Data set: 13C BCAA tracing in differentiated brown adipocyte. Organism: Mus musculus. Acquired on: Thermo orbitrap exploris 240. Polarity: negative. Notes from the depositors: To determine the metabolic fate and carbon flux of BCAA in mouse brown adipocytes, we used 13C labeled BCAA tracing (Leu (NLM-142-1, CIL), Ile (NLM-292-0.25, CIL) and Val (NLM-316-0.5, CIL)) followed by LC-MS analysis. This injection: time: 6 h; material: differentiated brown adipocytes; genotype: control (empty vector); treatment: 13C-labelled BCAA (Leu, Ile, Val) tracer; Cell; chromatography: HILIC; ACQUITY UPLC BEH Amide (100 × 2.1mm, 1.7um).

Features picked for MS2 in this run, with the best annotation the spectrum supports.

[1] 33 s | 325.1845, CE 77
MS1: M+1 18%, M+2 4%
(79.957, 18) / (119.050, 10) (C8H7O-) / (183.012, 13) (C8H7O3S-) / (184.020, 1) / (197.028, 1) (C9H9O3S-) / (325.185, 100) (precursor)
Annotation: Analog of C11-LAS (CCCCCCC(CCCC)c1ccc(S(=O)(=O)O)cc1); mass difference +14.0157, +CH2. Likely C18H30O3S, observed as [M-H]-. Most simply one more CH2 (methylated form or homolog), position undetermined.

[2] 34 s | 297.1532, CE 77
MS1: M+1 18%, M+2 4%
(79.957, 21) / (93.035, 1) (C6H5O-) / (119.050, 9) (C8H7O-) / (183.012, 17) (C8H7O3S-) / (197.028, 1) (C9H9O3S-) / (297.153, 100) (precursor)
Annotation: The ion is C16H25O3S-. Class: Benzene and substituted derivatives.

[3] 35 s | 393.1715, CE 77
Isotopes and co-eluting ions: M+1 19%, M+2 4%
(79.957, 19) / (119.050, 8) (C8H7O-) / (183.012, 6) (C8H7O3S-) / (311.169, 100) (C17H27O3S-)
Annotation: Likely formula C18H30O3S ([M-H+HCOONa]-, ion C19H30NaO5S-). Class: Benzene and substituted derivatives. Another ion of the same compound would help confirm this.

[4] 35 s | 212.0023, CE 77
(61.988, 42) / (63.962, 6) / (64.970, 6) (HO2S-) / (79.957, 100) / (80.965, 42) (HO3S-) / (126.953, 6) / (132.046, 36) (C8H6NO-) / (154.947, 5) / (212.003, 72) (precursor)
Annotation: The ion is C8H6NO4S-. Class: Organic sulfuric acids and derivatives.

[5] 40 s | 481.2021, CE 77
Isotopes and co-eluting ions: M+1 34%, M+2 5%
(59.014, 2) (C2H3O2-) / (61.988, 6) / (78.919, 2) / (79.957, 2) / (93.035, 13) (C6H5O-) / (96.960, 2) / (117.035, 2) (C8H5O-) / (133.066, 7) (C9H9O-) / (167.050, 1) (C12H7O-) / (195.046, 1) (C13H7O2-) / (211.077, 29) (C14H11O2-) / (227.108, 28) (C15H15O2-) / (481.202, 100) (precursor)
Annotation: The ion is C31H29O5-.

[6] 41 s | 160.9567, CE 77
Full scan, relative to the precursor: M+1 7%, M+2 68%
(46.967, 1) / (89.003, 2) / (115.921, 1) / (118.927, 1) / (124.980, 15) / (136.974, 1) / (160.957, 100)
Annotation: Likely formula C6H4Cl2O ([M-H]-, ion C6H3Cl2O-).
Chance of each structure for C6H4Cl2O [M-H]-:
- 16% 3,4-Dichlorophenol, Oc1ccc(Cl)c(Cl)c1
- 12% 2,5-Dichlorophenol, Oc1cc(Cl)ccc1Cl
- 9% 2,4-Dichlorophenol, Oc1ccc(Cl)cc1Cl
- 5% 2,6-Dichlorophenol, Oc1c(Cl)cccc1Cl
- 5% 2,3-Dichlorophenol, Oc1cccc(Cl)c1Cl
- 53% something else

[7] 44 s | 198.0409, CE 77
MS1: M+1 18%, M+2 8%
(45.993, 11) / (61.988, 10) / (65.003, 4) (C4HO-) / (153.007, 16) / (167.994, 64) / (183.017, 100) (C7H5NO5-•) / (198.041, 33) (precursor)
Annotation: The ion is C8H8NO5-.

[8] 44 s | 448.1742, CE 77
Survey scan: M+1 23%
(59.014, 15) (C2H3O2-) / (61.988, 100) / (78.959, 4) (O3P-) / (218.098, 16) (C16H12N-) / (255.233, 6) (C16H31O2-) / (283.266, 4)
Annotation: Formula only (level 4): ion C19H31NO9P-; adduct uncertain.

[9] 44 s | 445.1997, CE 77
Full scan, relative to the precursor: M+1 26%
(59.014, 80) (C2H3O2-) / (61.988, 10) / (91.040, 5) (C3H7O3-) / (149.001, 4) (C4H6O4P-) / (281.249, 100) (C18H33O2-) / (353.212, 9) / (355.168, 18) (C18H28O5P-) / (385.178, 8) (C19H30O6P-)
Annotation: Best formula C21H35O8P as [M-H]-; not identified further.

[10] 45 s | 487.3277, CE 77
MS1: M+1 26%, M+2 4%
(59.014, 100) (C2H3O2-) / (61.988, 6) / (163.061, 6) (C6H11O5-) / (281.249, 32) (C18H33O2-)
Annotation: Tentative composition C26H47O8-.

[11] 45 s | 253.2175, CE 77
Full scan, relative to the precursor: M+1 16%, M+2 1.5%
(57.976, 3) / (59.014, 8) (C2H3O2-) / (61.988, 3) / (79.957, 2) / (157.123, 6) (C9H17O2-) / (161.061, 3) / (171.139, 31) (C10H19O2-) / (209.155, 1) (C13H21O2-) / (221.012, 1) / (253.218, 100) (precursor)
Annotation: The ion is C16H29O2-.

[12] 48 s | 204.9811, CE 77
(61.988, 9) / (79.957, 19) / (80.965, 11) (HO3S-) / (97.030, 13) (C5H5O2-) / (119.976, 5) / (125.025, 100) (C6H5O3-) / (160.974, 33) / (204.981, 32) (precursor)
Annotation: The ion is C6H5O6S-. Class: Organic sulfuric acids and derivatives.

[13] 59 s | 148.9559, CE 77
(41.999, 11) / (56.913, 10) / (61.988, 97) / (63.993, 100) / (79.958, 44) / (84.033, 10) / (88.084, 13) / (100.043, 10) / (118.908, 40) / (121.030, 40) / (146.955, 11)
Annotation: Unassigned.

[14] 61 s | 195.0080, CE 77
(61.988, 12) / (69.010, 8) (C2HN2O-) / (76.959, 16) / (79.957, 100) / (80.965, 76) (HO3S-) / (91.946, 5) / (93.973, 11) / (106.981, 7) (C2H3O3S-) / (119.976, 10) (C2H2NO3S-) / (125.963, 6) / (130.993, 6) (C3H3N2O2S-) / (132.868, 16) / (135.076, 87) / (136.979, 26) / (137.987, 29) (C2H4NO4S-) / (140.002, 4) (C2H6NO4S-) / (176.895, 5) / (195.009, 14) (precursor)
Annotation: The ion is C4H7N2O5S-.

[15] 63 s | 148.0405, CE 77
(41.999, 1) (CNO-) / (61.988, 9) / (62.985, 5) / (62.993, 1) / (63.993, 1) / (78.959, 1) / (79.957, 3) / (86.025, 1) / (92.051, 9) (C6H6N-) / (94.030, 1) (C5H4NO-) / (95.084, 1) / (103.062, 1) / (103.957, 3) / (104.050, 1) (C7H6N-) / (107.892, 1) / (118.030, 2) (C7H4NO-) / (118.908, 1) / (120.046, 8) (C7H6NO-) / (121.030, 2) (C7H5O2-) / (130.030, 6) / (131.038, 3) (C8H5NO-•) / (148.041, 100) (precursor)
Annotation: The ion is C8H6NO2-. Class: Indoles and derivatives.

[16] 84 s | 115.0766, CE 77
(41.062, 2) / (42.007, 6) / (43.010, 5) / (43.043, 2) / (71.014, 7) (C3H3O2-) / (71.050, 3) (C4H7O-) / (87.045, 24) (C4H7O2-) / (97.931, 4) / (115.077, 100) (precursor)
Annotation: Likely formula C6H12O2 ([M-H]-, ion C6H11O2-).
Chance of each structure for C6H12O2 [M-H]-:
- 44% 2,2-dimethylbutyric acid, CCC(C)(C)C(=O)O
- 19% hexanoate, CCCCCC(=O)O
- 10% 2-ethylbutyric acid, CCC(CC)C(=O)O
- 4% 2-Methylvaleric Acid, CCCC(C)C(=O)O
- 3% 4-Methylvaleric acid, CC(C)CCC(=O)O
- 20% something else

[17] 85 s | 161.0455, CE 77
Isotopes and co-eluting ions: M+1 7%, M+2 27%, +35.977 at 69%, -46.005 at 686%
(55.019, 100) (C3H3O-) / (69.035, 7) (C4H5O-) / (72.993, 33) (C2HO3-) / (85.030, 76) (C4H5O2-) / (103.040, 12) (C4H7O3-) / (108.046, 10) / (115.921, 9) / (131.035, 5) (C5H7O4-) / (161.046, 28) (precursor)
Annotation: The ion is C6H9O5-.

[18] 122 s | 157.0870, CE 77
(41.003, 4) (C2HO-) / (41.999, 4) / (57.035, 6) (C3H5O-) / (59.014, 100) (C2H3O2-) / (81.035, 8) (C5H5O-) / (85.066, 6) (C5H9O-) / (97.066, 6) (C6H9O-) / (112.998, 8) / (113.097, 23) (C7H13O-) / (139.077, 9) (C8H11O2-) / (157.087, 65) (precursor)
Annotation: Likely formula C8H14O3 ([M-H]-, ion C8H13O3-).
